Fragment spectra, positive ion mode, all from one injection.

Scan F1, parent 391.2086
strong (>30%): 221.1144 [C11H18NaO3+] 391.2083 [C20H32NaO6+ (precursor)]
medium (5-30%): 96.9489 136.0495 193.0827
weak (<5%): 91.8908 95.0493 109.0649 130.9941 149.0229 232.9101 301.7628
Result: Ion formula C20H32NaO6+; adduct and structure open. Elutes at 409 s.

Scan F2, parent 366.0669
strong (>30%): 132.0807 [C9H10N+ (piece *N1c2ccccc2CC1C)]
medium (5-30%): 91.0546 [C7H7+ benzyl/tropylium] 117.0574 [C8H7N+•] 366.0663 [C16H17ClN3O3S+ (precursor)]
Result: Putatively Indapamide (C16H16ClN3O3S, [M+H]+): CC1Cc2ccccc2N1NC(=O)c1ccc(Cl)c(S(N)(=O)=O)c1. Class: Benzenoids > Benzene and substituted derivatives. Elutes at 409 s.

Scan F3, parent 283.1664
strong (>30%): 55.0550 [C4H7+] 98.9845 [H4O4P+] 153.0309 [C4H10O4P+]
medium (5-30%): 57.0706 [C4H9+] 155.0467 [C4H12O4P+] 171.0413 [C4H12O5P+] 209.0933 [C8H18O4P+ loss of C4H10O] 227.1039 [C8H20O5P+ loss of C4H8] 265.1566 [C12H26O4P+ loss of H2O] 283.1670 [C12H28O5P+ (precursor)]
weak (<5%): 116.9949 194.0571 211.1086
Result: Likely formula C12H27O5P ([M+H]+, ion C12H28O5P+). Likely class: Organic phosphoric acids and derivatives. Elutes at 457 s.
Possible structures for C12H27O5P [M+H]+ (probability): dibutyl 3-hydroxybutyl phosphate, CCCCOP(=O)(OCCCC)OCCC(C)O (0.07); CCCCOP(=O)(OCCCC)OCC(O)CC (in silico) (0.04); not listed (0.89)

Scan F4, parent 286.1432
strong (>30%): 201.0542 [C12H9O3+ loss of C5H11N] 286.1429 [C17H20NO3+ (precursor)]
medium (5-30%): 69.0705 [C5H9+] 112.0758 [C6H10NO+] 115.0542 [C9H7+] 135.0438 [C8H7O2+] 143.0488 [C10H7O+] 171.0437 [C11H7O2+]
weak (<5%): 84.0811 86.0968 151.0988 159.0435 173.0592 [C11H9O2+]
Result: Ion formula C17H20NO3+; adduct and structure open. Likely class: Benzodioxoles. Elutes at 515 s.

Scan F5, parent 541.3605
strong (>30%): 86.0969 [C5H12N+] 184.0730 [C5H15NO4P+] 523.3496
medium (5-30%): 60.0814 [C3H10N+] 124.9998 [C2H6O4P+] 541.3605 [C25H54N2O8P+ (precursor)]
weak (<5%): 71.0735 104.1073
Result: Lipid PC 17:0 (C25H50NO8P, [M+NH4]+); chains and positions are not fixed. Elutes at 519 s.

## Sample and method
Organism: Homo sapiens
Study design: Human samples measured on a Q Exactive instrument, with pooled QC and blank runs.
Sample: method: Q Exactive
Study: data grenoble-08-06-2020-blabla
